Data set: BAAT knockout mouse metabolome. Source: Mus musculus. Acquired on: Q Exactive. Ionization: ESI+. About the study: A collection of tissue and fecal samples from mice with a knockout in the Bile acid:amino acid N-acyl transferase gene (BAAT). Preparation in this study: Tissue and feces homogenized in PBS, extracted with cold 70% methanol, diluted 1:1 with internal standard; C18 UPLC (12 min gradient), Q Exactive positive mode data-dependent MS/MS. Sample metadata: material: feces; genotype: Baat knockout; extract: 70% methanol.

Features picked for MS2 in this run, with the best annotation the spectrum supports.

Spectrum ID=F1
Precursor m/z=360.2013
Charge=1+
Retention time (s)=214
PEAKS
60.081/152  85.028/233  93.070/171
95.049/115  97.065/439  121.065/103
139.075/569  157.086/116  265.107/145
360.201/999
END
Likely formula C17H29NO7 ([M+H]+, ion C17H30NO7+). Class: Fatty Acyls.
Annotated peaks: 360.201 = C17H30NO7+ (precursor); 265.107 = C14H17O5+ loss of C3H13NO2; 157.086 = C8H13O3+; 139.075 = C8H11O2+; 121.065 = C8H9O+; 97.065 = C6H9O+; 95.049 = C6H7O+; 93.070 = C7H9+; 85.028 = C4H5O2+; 60.081 = C3H10N+
Chance of each structure for C17H29NO7 [M+H]+: C[N+](C)(C)CC(CC(=O)[O-])OC(=O)CC1CCC(CCCC(=O)O)O1 (in silico) 0.11; other 0.89

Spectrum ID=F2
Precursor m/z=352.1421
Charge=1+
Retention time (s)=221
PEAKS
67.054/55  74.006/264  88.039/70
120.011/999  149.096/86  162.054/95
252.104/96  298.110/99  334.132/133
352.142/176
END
Likely formula C14H25NO7S ([M+H]+, ion C14H26NO7S+). Class: Carboxylic acids and derivatives.
Annotated peaks: 352.142 = C14H26NO7S+ (precursor); 334.132 = C14H24NO6S+ loss of H2O; 298.110 = C14H20NO4S+ loss of 3 H2O; 252.104 = C13H18NO2S+; 162.054 = C9H8NO2+; 149.096 = C10H13O+; 120.011 = C3H6NO2S+; 88.039 = C3H6NO2+; 74.006 = C2H4NS+; 67.054 = C5H7+
Chance of each structure for C14H25NO7S [M+H]+: NC(CSC(CCCCCCCC(=O)O)C(O)C(=O)O)C(=O)O (in silico) 0.08; NC(CSC(C(=O)O)C(O)CCCCCCCC(=O)O)C(=O)O (in silico) 0.03; other 0.89

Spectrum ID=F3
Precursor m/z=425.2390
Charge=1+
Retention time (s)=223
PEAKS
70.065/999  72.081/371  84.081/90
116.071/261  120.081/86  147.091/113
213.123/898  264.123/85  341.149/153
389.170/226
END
Composition C20H33N4O6+; not identified further. Class: Polypeptides.
Annotated peaks: 264.123 = C14H18NO4+; 213.123 = C10H17N2O3+; 147.091 = C9H11N2+; 120.081 = C8H10N+; 116.071 = C5H10NO2+; 84.081 = C5H10N+; 72.081 = C4H10N+; 70.065 = C4H8N+

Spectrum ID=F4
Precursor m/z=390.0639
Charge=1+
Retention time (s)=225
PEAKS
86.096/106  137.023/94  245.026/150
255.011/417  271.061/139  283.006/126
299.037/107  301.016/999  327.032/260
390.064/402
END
Composition C18H16NO7S+; not identified further.
Annotated peaks: 390.064 = C18H16NO7S+ (precursor); 327.032 = C17H11O5S+ loss of CH5NO2; 301.016 = C15H9O5S+ loss of C3H7NO2; 299.037 = C16H11O4S+ loss of C2H5NO3; 271.061 = C15H11O5+; 245.026 = C13H9O3S+; 137.023 = C7H5O3+

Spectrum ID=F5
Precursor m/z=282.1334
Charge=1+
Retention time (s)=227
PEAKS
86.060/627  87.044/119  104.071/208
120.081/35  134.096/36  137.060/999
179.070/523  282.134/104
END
Composition C14H20NO5+; not identified further.
Annotated peaks: 282.134 = C14H20NO5+ (precursor); 179.070 = C10H11O3+; 137.060 = C8H9O2+; 104.071 = C4H10NO2+; 87.044 = C4H7O2+; 86.060 = C4H8NO+

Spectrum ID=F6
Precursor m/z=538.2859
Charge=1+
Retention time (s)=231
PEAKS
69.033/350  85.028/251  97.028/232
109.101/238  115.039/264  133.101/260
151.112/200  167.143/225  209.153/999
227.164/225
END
Likely formula C24H40O12 ([M+NH4]+, ion C24H44NO12+).
Annotated peaks: 227.164 = C13H23O3+; 209.153 = C13H21O2+; 167.143 = C11H19O+; 151.112 = C10H15O+; 133.101 = C10H13+; 115.039 = C5H7O3+; 109.101 = C8H13+; 97.028 = C5H5O2+; 85.028 = C4H5O2+; 69.033 = C4H5O+

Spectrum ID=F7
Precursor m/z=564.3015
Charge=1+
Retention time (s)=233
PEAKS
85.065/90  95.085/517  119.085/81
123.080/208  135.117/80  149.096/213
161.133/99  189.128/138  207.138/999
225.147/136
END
Likely formula C26H42O12 ([M+NH4]+, ion C26H46NO12+).
Annotated peaks: 225.147 = C13H21O3+; 207.138 = C13H19O2+; 189.128 = C13H17O+; 161.133 = C12H17+; 149.096 = C10H13O+; 135.117 = C10H15+; 123.080 = C8H11O+; 119.085 = C9H11+; 95.085 = C7H11+; 85.065 = C5H9O+

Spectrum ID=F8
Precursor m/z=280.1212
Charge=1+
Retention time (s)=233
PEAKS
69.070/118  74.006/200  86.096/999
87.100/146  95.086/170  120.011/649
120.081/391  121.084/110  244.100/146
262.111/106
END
Likely formula C11H21NO5S ([M+H]+, ion C11H22NO5S+).
Annotated peaks: 262.111 = C11H20NO4S+ loss of H2O; 244.100 = C11H18NO3S+ loss of 2 H2O; 120.081 = C8H10N+; 120.011 = C3H6NO2S+; 95.086 = C7H11+; 86.096 = C5H12N+; 74.006 = C2H4NS+; 69.070 = C5H9+
Chance of each structure for C11H21NO5S [M+H]+: CCCCCC(O)C(SCC(N)C(=O)O)C(=O)O (in silico) 0.12; CCCCCC(SCC(N)C(=O)O)C(O)C(=O)O (in silico) 0.03; other 0.85

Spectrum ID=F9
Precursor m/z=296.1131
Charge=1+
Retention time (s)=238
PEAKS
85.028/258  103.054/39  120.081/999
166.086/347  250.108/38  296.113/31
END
Likely formula C14H17NO6 ([M+H]+, ion C14H18NO6+).
Annotated peaks: 296.113 = C14H18NO6+ (precursor); 166.086 = C9H12NO2+; 120.081 = C8H10N+; 85.028 = C4H5O2+
Chance of each structure for C14H17NO6 [M+H]+: O=C(CCC(O)C(=O)O)NC(Cc1ccccc1)C(=O)O (in silico) 0.20; 2-[[(1R)-1-carboxy-2-phenylethyl]amino]pentanedioic acid, O=C(O)CCC(NC(Cc1ccccc1)C(=O)O)C(=O)O 0.03; other 0.77

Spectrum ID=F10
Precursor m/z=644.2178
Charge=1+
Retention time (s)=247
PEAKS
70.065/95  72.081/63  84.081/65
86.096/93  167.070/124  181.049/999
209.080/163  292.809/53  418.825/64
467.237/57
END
Composition C28H38NO16+; not identified further.
Annotated peaks: 209.080 = C11H13O4+; 181.049 = C9H9O4+; 167.070 = C9H11O3+

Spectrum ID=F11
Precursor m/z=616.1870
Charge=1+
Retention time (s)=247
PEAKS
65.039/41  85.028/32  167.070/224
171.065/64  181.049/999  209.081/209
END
Likely formula C26H30O16 ([M+NH4]+, ion C26H34NO16+).
Annotated peaks: 209.081 = C11H13O4+; 181.049 = C9H9O4+; 171.065 = C8H11O4+; 167.070 = C9H11O3+; 65.039 = C5H5+

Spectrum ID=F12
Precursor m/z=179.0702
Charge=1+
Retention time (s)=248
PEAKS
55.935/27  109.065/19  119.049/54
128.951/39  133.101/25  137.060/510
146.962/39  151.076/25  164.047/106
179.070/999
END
Composition C10H11O3+; not identified further.
Annotated peaks: 179.070 = C10H11O3+ (precursor); 164.047 = C9H8O3+•; 151.076 = C9H11O2+ loss of CO; 137.060 = C8H9O2+ loss of C2H2O; 119.049 = C8H7O+ loss of C2H4O2
